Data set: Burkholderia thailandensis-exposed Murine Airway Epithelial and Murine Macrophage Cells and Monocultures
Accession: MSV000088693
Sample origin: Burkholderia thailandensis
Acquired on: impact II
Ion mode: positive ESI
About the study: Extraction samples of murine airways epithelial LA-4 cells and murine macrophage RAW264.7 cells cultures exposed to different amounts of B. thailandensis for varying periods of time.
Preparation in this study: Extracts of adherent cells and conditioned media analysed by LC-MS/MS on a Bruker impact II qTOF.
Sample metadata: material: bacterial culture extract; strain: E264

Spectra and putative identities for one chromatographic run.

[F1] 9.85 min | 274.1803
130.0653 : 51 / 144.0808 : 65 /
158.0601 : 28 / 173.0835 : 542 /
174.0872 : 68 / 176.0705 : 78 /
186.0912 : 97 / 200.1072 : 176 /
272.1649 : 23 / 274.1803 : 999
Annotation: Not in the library, but it fragments like HMHQ (CCCCCCCc1nc2ccccc2c(O)c1C) offset by +15.9949 = +O. Formula C17H23NO2, [M+H]+. Likely change: an extra oxygen (hydroxylated or oxidized form). The formula is firmer than the structure.
Peaks:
  130.0653 = C9H8N+
  144.0808 = C10H10N+
  173.0835 = C11H11NO+•
  176.0705 = C10H10NO2+ (C7H14 lost)
  186.0912 = C12H12NO+ (C5H12O lost)
  200.1072 = C13H14NO+ (C4H10O lost)
  274.1803 = precursor

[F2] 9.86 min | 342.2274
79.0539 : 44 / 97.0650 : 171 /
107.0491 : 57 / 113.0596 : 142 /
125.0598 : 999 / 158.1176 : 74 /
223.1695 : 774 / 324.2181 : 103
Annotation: Composition C18H32NO5+; not identified further.
Peaks:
  79.0539 = C6H7+
  97.0650 = C6H9O+
  107.0491 = C7H7O+
  113.0596 = C6H9O2+
  125.0598 = C7H9O2+
  158.1176 = C8H16NO2+
  223.1695 = C14H23O2+

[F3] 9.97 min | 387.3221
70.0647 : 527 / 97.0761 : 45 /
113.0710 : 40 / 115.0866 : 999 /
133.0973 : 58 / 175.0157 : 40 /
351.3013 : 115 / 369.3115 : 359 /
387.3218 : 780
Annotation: Tentative: 3-hydroxyhexadecanoyl ornithine (C21H42N2O4, [M+H]+), C(CCCN)(NC(=O)CC(O)CCCCCCCCCCCCC)C(=O)O, or a close isomer. Alternative with the same formula: (3-hydroxypentadecanoyl)lysine.
Peaks:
  70.0647 = C4H8N+
  113.0710 = C5H9N2O+
  115.0866 = C5H11N2O+
  133.0973 = C5H13N2O2+
  351.3013 = C21H39N2O2+ (2 H2O lost)
  369.3115 = C21H41N2O3+ (H2O lost)
  387.3218 = precursor

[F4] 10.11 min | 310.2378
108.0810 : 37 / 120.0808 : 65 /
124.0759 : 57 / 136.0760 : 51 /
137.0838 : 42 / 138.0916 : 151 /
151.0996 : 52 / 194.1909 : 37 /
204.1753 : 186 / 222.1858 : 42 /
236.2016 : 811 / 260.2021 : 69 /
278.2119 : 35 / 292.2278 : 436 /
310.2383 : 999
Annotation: Composition C18H32NO3+; not identified further.
Peaks:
  108.0810 = C7H10N+
  120.0808 = C8H10N+
  124.0759 = C7H10NO+
  136.0760 = C8H10NO+
  138.0916 = C8H12NO+
  194.1909 = C13H24N+
  204.1753 = C14H22N+
  222.1858 = C14H24NO+ (C4H8O2 lost)
  236.2016 = C15H26NO+ (C3H6O2 lost)
  278.2119 = C17H28NO2+ (CH4O lost)
  292.2278 = C18H30NO2+ (H2O lost)
  310.2383 = precursor

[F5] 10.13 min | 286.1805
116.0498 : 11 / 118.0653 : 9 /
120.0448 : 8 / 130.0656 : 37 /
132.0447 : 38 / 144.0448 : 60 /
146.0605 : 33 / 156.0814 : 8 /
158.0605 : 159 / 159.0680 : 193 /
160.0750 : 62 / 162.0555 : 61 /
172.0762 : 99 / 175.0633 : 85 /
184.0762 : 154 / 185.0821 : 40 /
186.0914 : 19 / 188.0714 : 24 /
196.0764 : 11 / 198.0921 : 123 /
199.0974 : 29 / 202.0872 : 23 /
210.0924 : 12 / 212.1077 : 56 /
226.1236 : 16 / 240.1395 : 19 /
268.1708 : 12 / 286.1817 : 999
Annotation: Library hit: CCCCCC=CCc1c(C)c(O)c2ccccc2[n+]1[O-]; C18H23NO2; [M+H]+.
Peaks:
  116.0498 = C8H6N+
  118.0653 = C8H8N+
  120.0448 = C7H6NO+
  130.0656 = C9H8N+
  132.0447 = C8H6NO+
  144.0448 = C9H6NO+
  146.0605 = C9H8NO+
  156.0814 = C11H10N+
  158.0605 = C10H8NO+
  159.0680 = C10H9NO+•
  160.0750 = C10H10NO+
  162.0555 = C9H8NO2+
  172.0762 = C11H10NO+
  175.0633 = C10H9NO2+•
  184.0762 = C12H10NO+
  186.0914 = C12H12NO+
  188.0714 = C11H10NO2+ (piece *Cc1c(C)c(O)c2ccccc2[n+]1[O-])
  198.0921 = C13H12NO+ (C5H12O lost)
  202.0872 = C12H12NO2+ (C6H12 lost)
  212.1077 = C14H14NO+ (C4H10O lost)
  286.1817 = precursor

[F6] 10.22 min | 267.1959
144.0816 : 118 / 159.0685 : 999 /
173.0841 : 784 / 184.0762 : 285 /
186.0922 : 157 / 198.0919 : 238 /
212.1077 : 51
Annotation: Unknown.

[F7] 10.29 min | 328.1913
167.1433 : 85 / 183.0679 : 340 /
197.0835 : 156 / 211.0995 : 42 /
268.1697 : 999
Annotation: Composition C20H26NO3+; not identified further. Likely class: Quinolines and derivatives.
Peaks:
  167.1433 = C11H19O+
  183.0679 = C12H9NO+•
  197.0835 = C13H11NO+•
  268.1697 = C18H22NO+ (C2H4O2 lost)

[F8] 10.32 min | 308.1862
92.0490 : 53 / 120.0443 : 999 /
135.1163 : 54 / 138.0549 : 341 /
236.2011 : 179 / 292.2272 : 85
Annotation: Ion C17H26NO4+, likely [M+H]+ of C17H25NO4; structure open. Likely class: Benzene and substituted derivatives.
Peaks:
  92.0490 = C6H6N+
  120.0443 = C7H6NO+
  135.1163 = C10H15+
  138.0549 = C7H8NO2+
  236.2011 = C15H26NO+ (C2O3 lost)
Structure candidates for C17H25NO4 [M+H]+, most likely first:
  O=C(CCCCCCCCCO)Nc1ccccc1C(=O)O (in silico): 15%
  something else: 85%

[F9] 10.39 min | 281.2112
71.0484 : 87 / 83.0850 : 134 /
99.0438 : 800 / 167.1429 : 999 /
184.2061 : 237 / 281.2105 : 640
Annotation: Composition C17H29O3+; not identified further.
Peaks:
  71.0484 = C4H7O+
  83.0850 = C6H11+
  99.0438 = C5H7O2+
  167.1429 = C11H19O+
  281.2105 = precursor

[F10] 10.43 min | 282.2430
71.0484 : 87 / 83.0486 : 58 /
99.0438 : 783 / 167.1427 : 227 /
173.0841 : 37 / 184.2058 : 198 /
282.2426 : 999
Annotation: Best ion formula, uncertain: C17H32NO2+.
Peaks:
  71.0484 = C4H7O+
  83.0486 = C5H7O+
  99.0438 = C5H7O2+
  167.1427 = C11H19O+
  184.2058 = C12H26N+ (C5H6O2 lost)
  282.2426 = precursor

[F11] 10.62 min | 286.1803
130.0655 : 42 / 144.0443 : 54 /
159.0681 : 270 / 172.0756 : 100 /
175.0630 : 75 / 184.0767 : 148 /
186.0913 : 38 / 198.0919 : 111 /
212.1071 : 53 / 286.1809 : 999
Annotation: Unassigned.

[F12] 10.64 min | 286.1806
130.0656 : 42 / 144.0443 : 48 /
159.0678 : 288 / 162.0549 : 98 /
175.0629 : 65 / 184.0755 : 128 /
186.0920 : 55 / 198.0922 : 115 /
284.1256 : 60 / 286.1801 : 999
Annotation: No annotation.

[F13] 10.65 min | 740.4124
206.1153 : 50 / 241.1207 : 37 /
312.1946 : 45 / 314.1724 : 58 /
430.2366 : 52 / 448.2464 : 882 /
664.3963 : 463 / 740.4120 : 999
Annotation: Not annotated.

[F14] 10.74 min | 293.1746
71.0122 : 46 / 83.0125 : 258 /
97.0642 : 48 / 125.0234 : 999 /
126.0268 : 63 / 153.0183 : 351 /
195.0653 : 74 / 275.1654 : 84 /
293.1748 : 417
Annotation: Composition C17H25O4+; not identified further.
Peaks:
  71.0122 = C3H3O2+
  83.0125 = C4H3O2+
  97.0642 = C6H9O+
  125.0234 = C6H5O3+
  153.0183 = C7H5O4+
  195.0653 = C10H11O4+ (C7H14 lost)
  293.1748 = precursor

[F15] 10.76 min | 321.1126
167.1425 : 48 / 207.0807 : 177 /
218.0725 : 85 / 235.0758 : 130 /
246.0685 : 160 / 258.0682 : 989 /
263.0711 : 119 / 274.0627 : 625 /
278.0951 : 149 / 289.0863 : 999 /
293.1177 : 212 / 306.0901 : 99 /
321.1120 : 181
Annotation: Ion C20H17O4+, likely [M+H]+ of C20H16O4; structure open.
Peaks:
  207.0807 = C15H11O+
  235.0758 = C16H11O2+ (C4H6O2 lost)
  258.0682 = C18H10O2+•
  263.0711 = C17H11O3+ (C3H6O lost)
  274.0627 = C18H10O3+•
  289.0863 = C19H13O3+ (CH4O lost)
  293.1177 = C19H17O3+ (CO lost)
  321.1120 = precursor
Structure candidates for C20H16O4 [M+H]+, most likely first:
  Betulinan A, COC1=C(c2ccccc2)C(=O)C(OC)=C(c2ccccc2)C1=O: 13%
  COC12OC1(OC)C1OC1c1c2c2ccccc2c2ccccc12: 4%
  something else: 83%

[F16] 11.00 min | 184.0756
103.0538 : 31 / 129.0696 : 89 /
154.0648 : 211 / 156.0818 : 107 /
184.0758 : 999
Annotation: Ion C12H10NO+, likely [M+H]+ of C12H9NO; structure open.
Peaks:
  103.0538 = C8H7+ (C4H3NO lost)
  129.0696 = C10H9+ (C2HNO lost)
  154.0648 = C11H8N+ (CH2O lost)
  184.0758 = precursor

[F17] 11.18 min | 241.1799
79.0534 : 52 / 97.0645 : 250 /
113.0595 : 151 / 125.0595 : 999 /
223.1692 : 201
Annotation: Composition C14H25O3+; not identified further.
Peaks:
  79.0534 = C6H7+
  97.0645 = C6H9O+
  113.0595 = C6H9O2+
  125.0595 = C7H9O2+
  223.1692 = C14H23O2+ (H2O lost)

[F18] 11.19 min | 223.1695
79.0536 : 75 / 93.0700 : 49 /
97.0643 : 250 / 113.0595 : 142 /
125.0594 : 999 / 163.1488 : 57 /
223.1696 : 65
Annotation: Composition C14H23O2+; not identified further.
Peaks:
  79.0536 = C6H7+
  93.0700 = C7H9+
  97.0643 = C6H9O+
  113.0595 = C6H9O2+
  125.0594 = C7H9O2+ (C7H14 lost)
  163.1488 = C12H19+ (C2H4O2 lost)
  223.1696 = precursor

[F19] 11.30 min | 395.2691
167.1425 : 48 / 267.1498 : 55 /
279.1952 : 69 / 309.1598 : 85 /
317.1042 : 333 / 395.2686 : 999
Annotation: No annotation.

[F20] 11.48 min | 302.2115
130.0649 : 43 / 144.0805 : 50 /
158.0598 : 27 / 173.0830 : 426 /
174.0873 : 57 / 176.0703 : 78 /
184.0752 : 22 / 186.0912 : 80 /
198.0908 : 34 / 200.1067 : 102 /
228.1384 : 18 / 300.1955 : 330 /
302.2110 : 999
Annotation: Level 2: C19H27NO2 | [M+H]+ | CCCCCCCCCc1c(C)c(O)c2ccccc2[n+]1[O-].
Peaks:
  130.0649 = C9H8N+
  144.0805 = C10H10N+
  158.0598 = C10H8NO+
  173.0830 = C11H11NO+•
  176.0703 = C10H10NO2+ (piece *c1c(C)c(O)c2ccccc2[n+]1[O-])
  186.0912 = C12H12NO+
  200.1067 = C13H14NO+
  228.1384 = C15H18NO+ (C4H10O lost)
  302.2110 = precursor

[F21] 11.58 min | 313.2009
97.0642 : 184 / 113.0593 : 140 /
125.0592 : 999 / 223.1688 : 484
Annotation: Best ion formula, uncertain: C17H29O5+.
Peaks:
  97.0642 = C6H9O+
  113.0593 = C6H9O2+
  125.0592 = C7H9O2+
  223.1688 = C14H23O2+ (C3H6O3 lost)

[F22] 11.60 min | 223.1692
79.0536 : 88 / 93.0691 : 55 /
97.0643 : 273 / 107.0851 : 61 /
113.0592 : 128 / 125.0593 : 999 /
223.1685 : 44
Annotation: Composition C14H23O2+; not identified further.
Peaks:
  79.0536 = C6H7+
  93.0691 = C7H9+
  97.0643 = C6H9O+
  107.0851 = C8H11+
  113.0592 = C6H9O2+
  125.0593 = C7H9O2+ (C7H14 lost)
  223.1685 = precursor
